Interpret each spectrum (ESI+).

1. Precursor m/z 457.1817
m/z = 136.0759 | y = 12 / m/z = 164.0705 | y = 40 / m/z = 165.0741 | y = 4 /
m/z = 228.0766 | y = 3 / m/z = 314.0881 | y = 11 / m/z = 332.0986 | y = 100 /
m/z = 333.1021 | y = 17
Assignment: Not annotated. Retention 3.0 min.

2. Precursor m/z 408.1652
m/z = 90.9766 | y = 6 / m/z = 121.0649 | y = 51 | assignment = C8H9O+ / m/z = 123.0441 | y = 98 | assignment = C7H7O2+ /
m/z = 124.0757 | y = 5 / m/z = 137.0599 | y = 31 | assignment = C8H9O2+ / m/z = 149.0598 | y = 100 | assignment = C9H9O2+ /
m/z = 167.0705 | y = 29 | assignment = C9H11O3+ / m/z = 177.0546 | y = 5 | assignment = C10H9O3+ / m/z = 180.1019 | y = 15 | assignment = C10H14NO2+ /
m/z = 209.0807 | y = 9 | assignment = C11H13O4+ loss of C9H13NO4 / m/z = 219.0651 | y = 23 | assignment = C12H11O4+ loss of C8H15NO4 / m/z = 227.0916 | y = 15 | assignment = C11H15O5+ loss of C9H11NO3 /
m/z = 264.1227 | y = 16 | assignment = C14H18NO4+ loss of C6H8O4 / m/z = 265.1262 | y = 6 / m/z = 282.1334 | y = 65 | assignment = C14H20NO5+ loss of C6H6O3 /
m/z = 283.1370 | y = 19 / m/z = 285.1130 | y = 7 | assignment = C17H17O4+ loss of C3H9NO4 / m/z = 327.1226 | y = 23 | assignment = C19H19O5+ loss of CH7NO3 /
m/z = 328.1262 | y = 8 / m/z = 337.1072 | y = 7 | assignment = C20H17O5+ loss of H9NO3 / m/z = 355.1177 | y = 27 | assignment = C20H19O6+ loss of 2 H2O + NH3 /
m/z = 373.1283 | y = 19 | assignment = C20H21O7+ loss of H2O + NH3
Assignment: Composition C20H26NO8+; not identified further. Retention 3.3 min.

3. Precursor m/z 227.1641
m/z = 57.0703 | y = 4 / m/z = 67.0546 | y = 4 / m/z = 69.0701 | y = 2 /
m/z = 71.0494 | y = 2 / m/z = 81.0700 | y = 3 / m/z = 83.0856 | y = 2 /
m/z = 90.9766 | y = 9 / m/z = 95.0855 | y = 4 / m/z = 107.0856 | y = 2 /
m/z = 109.0649 | y = 4 | assignment = C7H9O+ loss of C6H14O2 / m/z = 109.1014 | y = 3 / m/z = 121.1013 | y = 5 | assignment = C9H13+ loss of C4H10O3 /
m/z = 123.0807 | y = 8 | assignment = C8H11O+ loss of C5H12O2 / m/z = 149.0960 | y = 3 / m/z = 153.0913 | y = 4 | assignment = C9H13O2+ loss of C4H10O /
m/z = 163.1117 | y = 2 / m/z = 169.0860 | y = 5 | assignment = C9H13O3+ loss of C4H10 / m/z = 209.1538 | y = 100 | assignment = C13H21O2+ loss of H2O /
m/z = 210.1572 | y = 17 / m/z = 227.1638 | y = 3 | assignment = C13H23O3+ (precursor)
Assignment: Composition C13H23O3+; not identified further. Retention 3.8 min.

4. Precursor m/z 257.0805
m/z = 95.0491 | y = 10 | assignment = C6H7O+ loss of C9H6O3 / m/z = 107.0491 | y = 13 | assignment = C7H7O+ loss of C8H6O3 / m/z = 123.0442 | y = 69 | assignment = C7H7O2+ loss of C8H6O2 /
m/z = 124.0475 | y = 5 / m/z = 135.0442 | y = 9 | assignment = C8H7O2+ loss of C7H6O2 / m/z = 137.0236 | y = 5 | assignment = C7H5O3+ loss of C8H8O /
m/z = 163.0389 | y = 32 | assignment = C9H7O3+ loss of C6H6O / m/z = 164.0423 | y = 3 / m/z = 165.0699 | y = 2 /
m/z = 167.0856 | y = 100 | assignment = C13H11+ loss of C2H2O4 / m/z = 168.0889 | y = 28 / m/z = 182.0965 | y = 3 /
m/z = 228.1018 | y = 4 / m/z = 257.0808 | y = 41 | assignment = C15H13O4+ (precursor)
Assignment: Formula only (level 4): C15H12O4, [M+H]+. Retention 3.4 min.

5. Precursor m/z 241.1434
m/z = 81.0701 | y = 5 | assignment = C6H9+ loss of C7H12O4 / m/z = 85.1013 | y = 5 | assignment = C6H13+ loss of C7H8O4 / m/z = 95.0854 | y = 6 | assignment = C7H11+ loss of C6H10O4 /
m/z = 97.0646 | y = 2 / m/z = 107.0858 | y = 3 / m/z = 111.0441 | y = 24 | assignment = C6H7O2+ loss of C7H14O2 /
m/z = 123.0805 | y = 5 | assignment = C8H11O+ loss of C5H10O3 / m/z = 125.0598 | y = 16 | assignment = C7H9O2+ loss of C6H12O2 / m/z = 129.0547 | y = 5 | assignment = C6H9O3+ loss of C7H12O /
m/z = 135.1172 | y = 2 / m/z = 139.0756 | y = 10 | assignment = C8H11O2+ loss of C5H10O2 / m/z = 159.1169 | y = 4 | assignment = C12H15+ loss of CH6O4 /
m/z = 159.9693 | y = 4 / m/z = 163.1115 | y = 4 / m/z = 169.1012 | y = 2 /
m/z = 177.1276 | y = 4 / m/z = 187.1119 | y = 6 | assignment = C13H15O+ loss of 3 H2O / m/z = 195.1384 | y = 22 | assignment = C12H19O2+ loss of CH2O2 /
m/z = 196.1415 | y = 2 / m/z = 205.1226 | y = 16 | assignment = C13H17O2+ loss of 2 H2O / m/z = 223.1328 | y = 100 | assignment = C13H19O3+ loss of H2O /
m/z = 224.1360 | y = 15
Assignment: Ion C13H21O4+, likely [M+H]+ of C13H20O4; structure open. Retention 3.1 min.
Ranked candidates for C13H20O4 [M+H]+: 8-(2-hydroxy-3-oxocyclopenten-1-yl)octanoic acid, O=C(O)CCCCCCCC1=C(O)C(=O)CC1: 14%; 8-(3-hydroxy-5-oxocyclopenten-1-yl)octanoic acid, O=C(O)CCCCCCCC1=CC(O)CC1=O: 7%; O=C(O)CCCCCCCC1=C(O)CCC1=O (in silico): 6%; 7-(2-methoxy-5-oxocyclopenten-1-yl)heptanoic acid, COC1=C(CCCCCCC(=O)O)C(=O)CC1: 4%; something else: 69%

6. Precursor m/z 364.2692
m/z = 67.0545 | y = 5 | assignment = C5H7+ / m/z = 81.0700 | y = 10 | assignment = C6H9+ / m/z = 93.0698 | y = 5 | assignment = C7H9+ /
m/z = 95.0855 | y = 8 | assignment = C7H11+ / m/z = 109.1013 | y = 7 | assignment = C8H13+ / m/z = 119.0857 | y = 5 | assignment = C9H11+ /
m/z = 121.1013 | y = 8 | assignment = C9H13+ / m/z = 133.1014 | y = 5 | assignment = C10H13+ / m/z = 147.1172 | y = 6 | assignment = C11H15+ /
m/z = 153.0912 | y = 6 | assignment = C9H13O2+ / m/z = 159.1168 | y = 6 | assignment = C12H15+ / m/z = 167.1068 | y = 6 | assignment = C10H15O2+ loss of C8H23NO4 /
m/z = 239.1794 | y = 5 / m/z = 257.1898 | y = 9 / m/z = 265.2162 | y = 7 | assignment = C17H29O2+ loss of CH9NO4 /
m/z = 275.2005 | y = 55 | assignment = C18H27O2+ loss of H11NO4 / m/z = 276.2039 | y = 13 / m/z = 293.2110 | y = 100 | assignment = C18H29O3+ loss of H9NO3 /
m/z = 294.2143 | y = 19 / m/z = 311.2214 | y = 26 | assignment = C18H31O4+ loss of 2 H2O + NH3 / m/z = 312.2247 | y = 7 /
m/z = 331.2267 | y = 7
Assignment: Ion C18H38NO6+, likely [M+NH4]+ of C18H34O6; structure open. Likely class: Fatty Acyls. Retention 3.8 min.
Ranked candidates for C18H34O6 [M+NH4]+: Phloionic acid, O=C(O)CCCCCCCC(O)C(O)CCCCCCCC(=O)O: 46%; something else: 54%

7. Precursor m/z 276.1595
m/z = 69.0702 | y = 1 | assignment = C5H9+ / m/z = 81.0700 | y = 1 / m/z = 84.0809 | y = 1 | assignment = C5H10N+ loss of C11H12O3 /
m/z = 86.0965 | y = 16 | assignment = C5H12N+ loss of C11H10O3 / m/z = 87.0998 | y = 1 / m/z = 91.8905 | y = 1 /
m/z = 109.1013 | y = 1 / m/z = 112.0758 | y = 4 | assignment = C6H10NO+ loss of C10H12O2 / m/z = 119.0854 | y = 1 /
m/z = 121.1014 | y = 1 / m/z = 123.0442 | y = 20 | assignment = C7H7O2+ loss of C9H15NO / m/z = 123.1168 | y = 1 /
m/z = 124.0476 | y = 1 / m/z = 128.1072 | y = 3 | assignment = C7H14NO+ loss of C9H8O2 / m/z = 138.0916 | y = 6 | assignment = C8H12NO+ loss of C8H10O2 /
m/z = 139.0947 | y = 1 / m/z = 145.0651 | y = 1 | assignment = C10H9O+ loss of C6H13NO2 / m/z = 149.0600 | y = 3 | assignment = C9H9O2+ loss of C7H13NO /
m/z = 153.1150 | y = 2 / m/z = 154.1229 | y = 4 | assignment = C9H16NO+ loss of C7H6O2 / m/z = 191.0708 | y = 1 | assignment = C11H11O3+ loss of C5H11N /
m/z = 276.1594 | y = 100 | assignment = C16H22NO3+ (precursor)
Assignment: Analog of Piperanine (O=C(C=CCCc1ccc2c(c1)OCO2)N1CCCCC1); mass difference -12.0000, -C. So [M+H]+ of C16H21NO3. The link is tentative. Retention 3.6 min.

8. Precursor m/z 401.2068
m/z = 70.0654 | y = 7 | assignment = C4H8N+ / m/z = 72.0810 | y = 87 | assignment = C4H10N+ / m/z = 73.0843 | y = 4 /
m/z = 84.0808 | y = 3 / m/z = 86.0964 | y = 5 | assignment = C5H12N+ / m/z = 107.0490 | y = 25 | assignment = C7H7O+ /
m/z = 123.0441 | y = 24 | assignment = C7H7O2+ / m/z = 124.0758 | y = 3 / m/z = 149.0597 | y = 9 | assignment = C9H9O2+ /
m/z = 165.0547 | y = 14 | assignment = C9H9O3+ / m/z = 204.0753 | y = 3 / m/z = 219.1490 | y = 6 | assignment = C13H19N2O+ loss of C9H10O4 /
m/z = 220.1331 | y = 100 | assignment = C13H18NO2+ loss of C9H11NO3 / m/z = 221.1367 | y = 14 / m/z = 235.1440 | y = 6 | assignment = C13H19N2O2+ loss of C9H10O3 /
m/z = 236.1280 | y = 90 | assignment = C13H18NO3+ loss of C9H11NO2 / m/z = 237.1315 | y = 13 / m/z = 237.1596 | y = 65 | assignment = C13H21N2O2+ loss of C9H8O3 /
m/z = 238.1633 | y = 12 / m/z = 253.1544 | y = 65 | assignment = C13H21N2O3+ loss of C9H8O2 / m/z = 254.1582 | y = 6 /
m/z = 401.2064 | y = 37 | assignment = C22H29N2O5+ (precursor)
Assignment: Ion C22H29N2O5+, likely [M+H]+ of C22H28N2O5; structure open. Retention 2.9 min.
Ranked candidates for C22H28N2O5 [M+H]+: O=C(CCc1ccc(O)cc1)NCCCCNC(=O)CCc1ccc(O)c(O)c1 (in silico): 21%; something else: 79%

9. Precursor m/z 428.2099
m/z = 81.0700 | y = 2 / m/z = 123.1169 | y = 3 / m/z = 126.0221 | y = 5 | assignment = C2H8NO3S+ /
m/z = 151.1118 | y = 2 / m/z = 165.0911 | y = 100 | assignment = C10H13O2+ / m/z = 166.0943 | y = 11 /
m/z = 206.0482 | y = 3 / m/z = 264.1266 | y = 2 / m/z = 276.1263 | y = 10 | assignment = C12H22NO4S+ loss of C9H12O2 /
m/z = 303.1330 | y = 4
Assignment: Ion C21H34NO6S+, likely [M+H]+ of C21H33NO6S; structure open. Retention 3.7 min.
Ranked candidates for C21H33NO6S [M+H]+: Cc1c(C)c2c(c(C)c1O)CCC(C)(CCCC(C)C(=O)NCCS(=O)(=O)O)O2 (in silico): 23%; something else: 77%

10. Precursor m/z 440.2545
m/z = 72.0810 | y = 65 | assignment = C4H10N+ / m/z = 86.0965 | y = 8 | assignment = C5H12N+ / m/z = 107.0492 | y = 8 | assignment = C7H7O+ /
m/z = 137.0599 | y = 9 | assignment = C8H9O2+ / m/z = 147.0442 | y = 100 | assignment = C9H7O2+ / m/z = 148.0475 | y = 9 /
m/z = 203.1183 | y = 14 | assignment = C12H15N2O+ / m/z = 204.1021 | y = 69 | assignment = C12H14NO2+ / m/z = 205.1053 | y = 8 /
m/z = 205.1339 | y = 8 | assignment = C12H17N2O+ / m/z = 206.1176 | y = 73 | assignment = C12H16NO2+ / m/z = 220.1333 | y = 6 | assignment = C13H18NO2+ /
m/z = 223.1439 | y = 11 | assignment = C12H19N2O2+ / m/z = 229.1545 | y = 6 | assignment = C11H21N2O3+ / m/z = 274.1911 | y = 10 | assignment = C16H24N3O+ loss of C9H10O3 /
m/z = 276.2065 | y = 6 | assignment = C16H26N3O+ loss of C9H8O3 / m/z = 277.1911 | y = 21 | assignment = C16H25N2O2+ loss of C9H9NO2 / m/z = 294.2174 | y = 32 | assignment = C16H28N3O2+ loss of C9H6O2 /
m/z = 295.2209 | y = 6 / m/z = 423.2274 | y = 6 | assignment = C25H31N2O4+ loss of NH3 / m/z = 425.2432 | y = 6 /
m/z = 440.2540 | y = 49 | assignment = C25H34N3O4+ (precursor)
Assignment: Ion C25H34N3O4+, likely [M+H]+ of C25H33N3O4; structure open. Retention 2.8 min.
Ranked candidates for C25H33N3O4 [M+H]+: O=C(C=Cc1ccc(O)cc1)NCCCCNCCCNC(=O)CCc1ccc(O)cc1 (in silico): 14%; something else: 86%

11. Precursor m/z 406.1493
m/z = 121.0652 | y = 10 | assignment = C8H9O+ / m/z = 137.0599 | y = 17 | assignment = C8H9O2+ / m/z = 149.0598 | y = 93 | assignment = C9H9O2+ /
m/z = 150.0679 | y = 12 | assignment = C9H10O2+• / m/z = 153.0545 | y = 24 | assignment = C8H9O3+ / m/z = 161.0596 | y = 100 | assignment = C10H9O2+ /
m/z = 177.0185 | y = 10 | assignment = C9H5O4+ / m/z = 195.0655 | y = 70 | assignment = C10H11O4+ / m/z = 203.0705 | y = 90 | assignment = C12H11O3+ /
m/z = 204.0741 | y = 15 / m/z = 221.0810 | y = 12 | assignment = C12H13O4+ loss of C8H11NO4 / m/z = 247.0599 | y = 24 | assignment = C13H11O5+ loss of C7H13NO3 /
m/z = 253.0856 | y = 23 | assignment = C16H13O3+ loss of C4H11NO5 / m/z = 265.0707 | y = 10 | assignment = C13H13O6+ loss of C7H11NO2 / m/z = 285.1118 | y = 74 | assignment = C17H17O4+ loss of C3H7NO4 /
m/z = 286.1159 | y = 13 / m/z = 311.0910 | y = 47 | assignment = C18H15O5+ loss of C2H9NO3 / m/z = 327.1223 | y = 73 | assignment = C19H19O5+ loss of CH5NO3 /
m/z = 328.1259 | y = 15 / m/z = 345.1334 | y = 25 | assignment = C19H21O6+ loss of CH3NO2 / m/z = 371.1123 | y = 97 | assignment = C20H19O7+ loss of H2O + NH3 /
m/z = 372.1155 | y = 27
Assignment: Composition C20H24NO8+; not identified further. Retention 3.4 min.

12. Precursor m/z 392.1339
m/z = 57.0703 | y = 10 | assignment = C4H9+ / m/z = 70.0654 | y = 2 / m/z = 71.0858 | y = 13 | assignment = C5H11+ /
m/z = 86.0965 | y = 3 / m/z = 91.8903 | y = 2 / m/z = 119.0854 | y = 2 /
m/z = 120.0809 | y = 3 / m/z = 124.0759 | y = 3 / m/z = 149.0235 | y = 100 | assignment = C8H5O3+ /
m/z = 149.0599 | y = 4 | assignment = C9H9O2+ / m/z = 150.0269 | y = 9 / m/z = 161.0598 | y = 3 /
m/z = 163.0751 | y = 2 / m/z = 167.0340 | y = 9 | assignment = C8H7O4+ / m/z = 203.0701 | y = 3 /
m/z = 235.0961 | y = 2 / m/z = 297.0753 | y = 3 / m/z = 357.0968 | y = 13 | assignment = C19H17O7+ loss of H2O + NH3 /
m/z = 358.1001 | y = 2
Assignment: Ion C19H22NO8+, likely [M+NH4]+ of C19H18O8; structure open. Retention 3.2 min.

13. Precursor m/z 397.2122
m/z = 272.1280 | y = 100 | assignment = C16H18NO3+ loss of C7H11NO / m/z = 273.1315 | y = 17
Assignment: Composition C23H29N2O4+; not identified further. Retention 3.7 min.

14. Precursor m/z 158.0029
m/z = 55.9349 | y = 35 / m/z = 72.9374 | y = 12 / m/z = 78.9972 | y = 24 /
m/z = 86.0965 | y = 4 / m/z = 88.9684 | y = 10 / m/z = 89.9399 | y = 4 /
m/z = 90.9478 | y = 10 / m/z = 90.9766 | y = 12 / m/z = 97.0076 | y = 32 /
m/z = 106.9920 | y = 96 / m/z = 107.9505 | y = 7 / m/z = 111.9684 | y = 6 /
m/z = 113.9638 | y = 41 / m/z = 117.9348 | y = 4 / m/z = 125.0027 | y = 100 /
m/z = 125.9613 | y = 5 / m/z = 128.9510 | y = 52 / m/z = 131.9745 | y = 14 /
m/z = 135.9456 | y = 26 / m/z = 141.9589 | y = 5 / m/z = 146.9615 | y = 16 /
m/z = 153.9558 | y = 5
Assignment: No confident match or formula. Retention 2.7 min.

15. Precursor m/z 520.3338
m/z = 70.0654 | y = 10 / m/z = 72.0811 | y = 4 / m/z = 80.9922 | y = 2 /
m/z = 84.0809 | y = 4 / m/z = 86.0965 | y = 8 / m/z = 87.0441 | y = 10 | assignment = C4H7O2+ /
m/z = 87.8821 | y = 2 / m/z = 89.0597 | y = 100 | assignment = C4H9O2+ / m/z = 90.0631 | y = 5 /
m/z = 91.8920 | y = 5 / m/z = 102.0549 | y = 3 / m/z = 110.0712 | y = 4 /
m/z = 130.0871 | y = 3 / m/z = 133.0862 | y = 51 | assignment = C6H13O3+ / m/z = 134.0893 | y = 3 /
m/z = 166.0065 | y = 2 / m/z = 177.1123 | y = 14 | assignment = C8H17O4+ / m/z = 204.9280 | y = 2 /
m/z = 241.8778 | y = 2 / m/z = 325.9384 | y = 2 / m/z = 409.6972 | y = 2 /
m/z = 503.3092 | y = 3
Assignment: Composition C22H50NO12+; not identified further. Retention 2.7 min.

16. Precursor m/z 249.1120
m/z = 59.0495 | y = 3 | assignment = C3H7O+ loss of C11H10O3 / m/z = 91.8913 | y = 6 / m/z = 97.1234 | y = 2 /
m/z = 127.0757 | y = 3 | assignment = C7H11O2+ loss of C7H6O2 / m/z = 129.0700 | y = 4 | assignment = C10H9+ loss of C4H8O4 / m/z = 131.0857 | y = 14 | assignment = C10H11+ loss of C4H6O4 /
m/z = 157.0646 | y = 5 | assignment = C11H9O+ loss of C3H8O3 / m/z = 159.0804 | y = 22 | assignment = C11H11O+ loss of C3H6O3 / m/z = 160.0831 | y = 5 /
m/z = 161.0961 | y = 9 | assignment = C11H13O+ loss of C3H4O3 / m/z = 171.0802 | y = 3 | assignment = C12H11O+ loss of C2H6O3 / m/z = 173.0599 | y = 4 | assignment = C11H9O2+ loss of C3H8O2 /
m/z = 186.0915 | y = 7 / m/z = 187.0755 | y = 18 | assignment = C12H11O2+ loss of C2H6O2 / m/z = 189.0911 | y = 9 | assignment = C12H13O2+ loss of C2H4O2 /
m/z = 204.0779 | y = 6 | assignment = C12H12O3+• / m/z = 204.1014 | y = 3 / m/z = 224.9264 | y = 3 /
m/z = 231.0762 | y = 11 / m/z = 231.1018 | y = 8 | assignment = C14H15O3+ loss of H2O / m/z = 232.0957 | y = 4 /
m/z = 249.1117 | y = 100 | assignment = C14H17O4+ (precursor)
Assignment: Composition C14H17O4+; not identified further. Retention 2.8 min.

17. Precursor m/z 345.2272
m/z = 67.0545 | y = 21 | assignment = C5H7+ / m/z = 79.0543 | y = 25 | assignment = C6H7+ / m/z = 81.0700 | y = 56 | assignment = C6H9+ /
m/z = 93.0699 | y = 30 | assignment = C7H9+ / m/z = 95.0855 | y = 22 | assignment = C7H11+ / m/z = 97.1010 | y = 26 | assignment = C7H13+ /
m/z = 107.0856 | y = 42 | assignment = C8H11+ / m/z = 109.1013 | y = 22 | assignment = C8H13+ / m/z = 121.1013 | y = 100 | assignment = C9H13+ /
m/z = 125.0961 | y = 44 | assignment = C8H13O+ / m/z = 131.0857 | y = 21 | assignment = C10H11+ / m/z = 139.1119 | y = 72 | assignment = C9H15O+ /
m/z = 147.1170 | y = 24 | assignment = C11H15+ loss of C7H18O6 / m/z = 189.1125 | y = 21 | assignment = C9H17O4+ loss of C9H16O2 / m/z = 193.1228 | y = 23 /
m/z = 203.1279 | y = 46 | assignment = C10H19O4+ loss of C8H14O2 / m/z = 211.1331 | y = 28 | assignment = C12H19O3+ loss of C6H14O3 / m/z = 220.0970 | y = 21 /
m/z = 273.1850 | y = 85 | assignment = C18H25O2+ loss of H8O4 / m/z = 283.1075 | y = 56 / m/z = 291.1953 | y = 91 | assignment = C18H27O3+ loss of 3 H2O /
m/z = 309.2068 | y = 27 | assignment = C18H29O4+ loss of 2 H2O
Assignment: Ion C18H33O6+, likely [M+H]+ of C18H32O6; structure open. Retention 3.6 min.
Ranked candidates for C18H32O6 [M+H]+: delta14-9-PhytoF, CCC(O)C=CC(O)C1CC(O)C(CCCCCCCC(=O)O)O1: 13%; FA 18:2+4O, CCC(O)C1CC(O)C(C=CC(O)CCCCCCCC(=O)O)O1: 8%; delta10-13-PhytoF, CCC1OC(C(O)C=CC(O)CCCCCCCC(=O)O)CC1O: 6%; delta14-10-PhytoF, CCC(O)C=CC1OC(C(O)CCCCCCCC(=O)O)CC1O: 4%; something else: 69%

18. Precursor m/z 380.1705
m/z = 121.0649 | y = 43 | assignment = C8H9O+ / m/z = 122.0682 | y = 4 / m/z = 123.0441 | y = 100 | assignment = C7H7O2+ /
m/z = 124.0475 | y = 7 / m/z = 137.0599 | y = 4 | assignment = C8H9O2+ / m/z = 149.0598 | y = 98 | assignment = C9H9O2+ /
m/z = 150.0631 | y = 10 / m/z = 167.0702 | y = 5 | assignment = C9H11O3+ / m/z = 291.1954 | y = 3
Assignment: Ion C19H26NO7+, likely [M+NH4]+ of C19H22O7; structure open. Retention 3.1 min.

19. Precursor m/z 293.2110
m/z = 67.0545 | y = 31 | assignment = C5H7+ / m/z = 79.0544 | y = 14 | assignment = C6H7+ / m/z = 81.0700 | y = 47 | assignment = C6H9+ /
m/z = 83.0857 | y = 18 | assignment = C6H11+ / m/z = 91.0543 | y = 19 | assignment = C7H7+ / m/z = 93.0698 | y = 40 | assignment = C7H9+ /
m/z = 95.0854 | y = 38 | assignment = C7H11+ loss of C11H18O3 / m/z = 97.1013 | y = 16 | assignment = C7H13+ loss of C11H16O3 / m/z = 105.0700 | y = 19 | assignment = C8H9+ loss of C10H20O3 /
m/z = 107.0855 | y = 24 | assignment = C8H11+ loss of C10H18O3 / m/z = 109.1012 | y = 27 | assignment = C8H13+ loss of C10H16O3 / m/z = 119.0857 | y = 22 | assignment = C9H11+ loss of C9H18O3 /
m/z = 121.1014 | y = 31 | assignment = C9H13+ loss of C9H16O3 / m/z = 125.0963 | y = 14 | assignment = C8H13O+ loss of C10H16O2 / m/z = 133.1014 | y = 28 | assignment = C10H13+ loss of C8H16O3 /
m/z = 135.1170 | y = 23 | assignment = C10H15+ loss of C8H14O3 / m/z = 147.1171 | y = 17 | assignment = C11H15+ loss of C7H14O3 / m/z = 151.1120 | y = 23 | assignment = C10H15O+ loss of C8H14O2 /
m/z = 159.1169 | y = 17 | assignment = C12H15+ loss of C6H14O3 / m/z = 275.2003 | y = 66 | assignment = C18H27O2+ loss of H2O / m/z = 277.2160 | y = 20 /
m/z = 293.2109 | y = 100 | assignment = C18H29O3+ (precursor)
Assignment: Composition C18H29O3+; not identified further. Retention 3.8 min.

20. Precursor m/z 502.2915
m/z = 70.0655 | y = 13 | assignment = C4H8N+ / m/z = 72.0810 | y = 35 | assignment = C4H10N+ / m/z = 84.0810 | y = 10 | assignment = C5H10N+ /
m/z = 86.0964 | y = 25 | assignment = C5H12N+ / m/z = 100.0757 | y = 4 | assignment = C5H10NO+ / m/z = 120.0813 | y = 4 /
m/z = 129.1025 | y = 6 | assignment = C6H13N2O+ / m/z = 133.0862 | y = 5 / m/z = 137.0599 | y = 34 | assignment = C8H9O2+ /
m/z = 179.0704 | y = 8 | assignment = C10H11O3+ / m/z = 201.1150 | y = 4 / m/z = 206.1180 | y = 12 | assignment = C12H16NO2+ /
m/z = 235.1439 | y = 9 | assignment = C13H19N2O2+ / m/z = 236.1280 | y = 100 | assignment = C13H18NO3+ / m/z = 237.1317 | y = 13 /
m/z = 250.1435 | y = 6 | assignment = C14H20NO3+ / m/z = 303.1718 | y = 4 / m/z = 306.2176 | y = 4 | assignment = C17H28N3O2+ loss of C10H12O4 /
m/z = 307.2015 | y = 6 | assignment = C17H27N2O3+ loss of C10H13NO3 / m/z = 417.2665 | y = 4 / m/z = 496.0729 | y = 4 /
m/z = 502.2922 | y = 29 | assignment = C27H40N3O6+ (precursor)
Assignment: Ion C27H40N3O6+, likely [M+H]+ of C27H39N3O6; structure open. Retention 2.8 min.
Ranked candidates for C27H39N3O6 [M+H]+: COc1cc(CCC(=O)NCCCCNCCCNC(=O)CCc2ccc(O)c(OC)c2)ccc1O (in silico): 16%; COc1ccc(CCC(=O)NCCCCNCCCNC(=O)CCc2ccc(OC)c(O)c2)cc1O (in silico): 3%; something else: 81%

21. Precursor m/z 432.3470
m/z = 69.0702 | y = 4 | assignment = C5H9+ / m/z = 81.0700 | y = 5 | assignment = C6H9+ / m/z = 95.0855 | y = 6 | assignment = C7H11+ /
m/z = 107.0854 | y = 4 | assignment = C8H11+ / m/z = 109.1013 | y = 4 | assignment = C8H13+ / m/z = 112.0759 | y = 6 | assignment = C6H10NO+ /
m/z = 121.1012 | y = 4 | assignment = C9H13+ / m/z = 140.1071 | y = 12 | assignment = C8H14NO+ / m/z = 146.0273 | y = 11 /
m/z = 161.1323 | y = 6 | assignment = C12H17+ / m/z = 162.1278 | y = 13 | assignment = C11H16N+ / m/z = 216.1053 | y = 5 /
m/z = 228.1049 | y = 7 / m/z = 273.2208 | y = 5 | assignment = C19H29O+ loss of C8H17NO2 / m/z = 293.2112 | y = 9 | assignment = C18H29O3+ loss of C9H17N /
m/z = 309.1237 | y = 6 / m/z = 396.3247 | y = 4 / m/z = 414.2299 | y = 4 /
m/z = 414.3366 | y = 34 | assignment = C27H44NO2+ loss of H2O / m/z = 415.3393 | y = 13 / m/z = 416.2461 | y = 4 /
m/z = 432.3469 | y = 100 | assignment = C27H46NO3+ (precursor)
Assignment: Ion C27H46NO3+, likely [M+H]+ of C27H45NO3; structure open. Likely class: Steroids and steroid derivatives. Retention 3.7 min.

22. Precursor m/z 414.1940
m/z = 69.0701 | y = 2 / m/z = 95.0854 | y = 2 / m/z = 123.1169 | y = 3 /
m/z = 126.0221 | y = 38 | assignment = C2H8NO3S+ / m/z = 139.1120 | y = 2 / m/z = 151.0754 | y = 100 | assignment = C9H11O2+ /
m/z = 152.0787 | y = 8 / m/z = 177.0910 | y = 4 | assignment = C11H13O2+ / m/z = 191.1068 | y = 21 | assignment = C12H15O2+ /
m/z = 192.1101 | y = 3 / m/z = 203.1068 | y = 3 / m/z = 264.1262 | y = 9 | assignment = C11H22NO4S+ loss of C9H10O2 /
m/z = 271.1691 | y = 8 | assignment = C18H23O2+ loss of C2H9NO4S / m/z = 276.1262 | y = 6 | assignment = C12H22NO4S+ loss of C8H10O2 / m/z = 288.1226 | y = 5 /
m/z = 289.1796 | y = 9 | assignment = C18H25O3+ loss of C2H7NO3S
Assignment: Ion C20H32NO6S+, likely [M+H]+ of C20H31NO6S; structure open. Retention 3.6 min.
Ranked candidates for C20H31NO6S [M+H]+: Cc1c(O)cc2c(c1C)OC(C)(CCCC(C)C(=O)NCCS(=O)(=O)O)CC2 (in silico): 23%; something else: 77%

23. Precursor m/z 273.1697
m/z = 67.0545 | y = 26 | assignment = C5H7+ / m/z = 81.0700 | y = 38 | assignment = C6H9+ loss of C8H16O5 / m/z = 90.9766 | y = 9 /
m/z = 93.0698 | y = 16 | assignment = C7H9+ loss of C7H16O5 / m/z = 95.0855 | y = 49 | assignment = C7H11+ loss of C7H14O5 / m/z = 107.0855 | y = 18 | assignment = C8H11+ loss of C6H14O5 /
m/z = 109.1011 | y = 12 | assignment = C8H13+ loss of C6H12O5 / m/z = 111.0442 | y = 11 | assignment = C6H7O2+ loss of C8H18O3 / m/z = 121.0648 | y = 12 | assignment = C8H9O+ loss of C6H16O4 /
m/z = 131.0858 | y = 18 | assignment = C10H11+ loss of C4H14O5 / m/z = 135.0805 | y = 14 | assignment = C9H11O+ loss of C5H14O4 / m/z = 145.1013 | y = 10 | assignment = C11H13+ loss of C3H12O5 /
m/z = 149.1326 | y = 23 | assignment = C11H17+ loss of C3H8O5 / m/z = 173.1325 | y = 100 | assignment = C13H17+ loss of CH8O5 / m/z = 174.1356 | y = 13 /
m/z = 191.1430 | y = 51 | assignment = C13H19O+ loss of CH6O4 / m/z = 201.1274 | y = 18 | assignment = C14H17O+ loss of H8O4 / m/z = 209.1536 | y = 71 | assignment = C13H21O2+ loss of CH2O2 + H2O /
m/z = 219.1381 | y = 25 | assignment = C14H19O2+ loss of 3 H2O / m/z = 237.1483 | y = 33 | assignment = C14H21O3+ loss of 2 H2O / m/z = 239.1277 | y = 12 | assignment = C13H19O4+ loss of CH6O /
m/z = 255.1585 | y = 35 | assignment = C14H23O4+ loss of H2O
Assignment: Ion C14H25O5+, likely [M+H]+ of C14H24O5; structure open. Retention 3.0 min.

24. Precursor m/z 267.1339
m/z = 122.0965 | y = 17 | assignment = C8H12N+ loss of C5H7NO4 / m/z = 134.0967 | y = 10 | assignment = C9H12N+ loss of C4H7NO4 / m/z = 136.0760 | y = 12 | assignment = C8H10NO+ loss of C5H9NO3 /
m/z = 136.1123 | y = 41 | assignment = C9H14N+ loss of C4H5NO4 / m/z = 139.1232 | y = 20 | assignment = C8H15N2+ loss of C5H4O4 / m/z = 153.1387 | y = 26 | assignment = C9H17N2+ loss of C4H2O4 /
m/z = 162.0912 | y = 30 | assignment = C10H12NO+ loss of C3H7NO3 / m/z = 165.1027 | y = 12 | assignment = C9H13N2O+ loss of C4H6O3 / m/z = 179.1179 | y = 9 | assignment = C10H15N2O+ loss of C3H4O3 /
m/z = 181.1336 | y = 8 | assignment = C10H17N2O+ loss of C3H2O3 / m/z = 189.1025 | y = 18 | assignment = C11H13N2O+ loss of C2H6O3 / m/z = 193.0974 | y = 35 | assignment = C10H13N2O2+ loss of C3H6O2 /
m/z = 195.1495 | y = 100 | assignment = C11H19N2O+ loss of C2O3 / m/z = 196.1531 | y = 12 / m/z = 207.1128 | y = 53 | assignment = C11H15N2O2+ loss of C2H4O2 /
m/z = 223.1440 | y = 8 | assignment = C12H19N2O2+ loss of CO2 / m/z = 227.0591 | y = 19 / m/z = 228.0624 | y = 8 /
m/z = 231.1126 | y = 9 | assignment = C13H15N2O2+ loss of 2 H2O / m/z = 245.0694 | y = 37 / m/z = 249.1235 | y = 18 | assignment = C13H17N2O3+ loss of H2O /
m/z = 263.0805 | y = 10
Assignment: Ion C13H19N2O4+, likely [M+H]+ of C13H18N2O4; structure open. Retention 3.1 min.
Ranked candidates for C13H18N2O4 [M+H]+: CC(=O)NCCCCCn1c(C=O)ccc1C(=O)O (in silico): 13%; CC(=O)NCCCCC1=C(C(=O)O)N2C(=O)CC2C1: 4%; CC(=O)NCCCCCn1cccc1C(=O)C(=O)O (in silico): 3%; something else: 80%

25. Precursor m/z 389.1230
m/z = 71.0857 | y = 7 | assignment = C5H11+ / m/z = 107.0491 | y = 8 | assignment = C7H7O+ / m/z = 121.0649 | y = 11 | assignment = C8H9O+ /
m/z = 133.0286 | y = 14 | assignment = C8H5O2+ / m/z = 135.0441 | y = 10 | assignment = C8H7O2+ / m/z = 137.0598 | y = 8 | assignment = C8H9O2+ /
m/z = 149.0233 | y = 52 | assignment = C8H5O3+ / m/z = 149.0598 | y = 89 | assignment = C9H9O2+ / m/z = 150.0681 | y = 13 | assignment = C9H10O2+• /
m/z = 153.0547 | y = 11 | assignment = C8H9O3+ / m/z = 161.0596 | y = 66 | assignment = C10H9O2+ / m/z = 162.0628 | y = 8 /
m/z = 175.0755 | y = 9 | assignment = C11H11O2+ / m/z = 181.0496 | y = 11 | assignment = C9H9O4+ / m/z = 195.0656 | y = 51 | assignment = C10H11O4+ loss of C10H10O4 /
m/z = 203.0705 | y = 47 | assignment = C12H11O3+ loss of C8H10O5 / m/z = 204.0737 | y = 9 / m/z = 311.0910 | y = 47 | assignment = C18H15O5+ loss of C2H6O3 /
m/z = 312.0943 | y = 8 / m/z = 328.0939 | y = 8 / m/z = 371.1124 | y = 100 | assignment = C20H19O7+ loss of H2O /
m/z = 372.1157 | y = 26
Assignment: Composition C20H21O8+; not identified further. Retention 3.5 min.

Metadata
Organism: Homo sapiens
MS platform: Q Exactive
Preparation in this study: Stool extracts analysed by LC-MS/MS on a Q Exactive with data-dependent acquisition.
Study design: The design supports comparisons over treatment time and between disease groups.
This injection: time: week 15; material: feces; clinical group: ulcerative colitis
Project: Untargeted Metabolomics Samples UCSD
MassIVE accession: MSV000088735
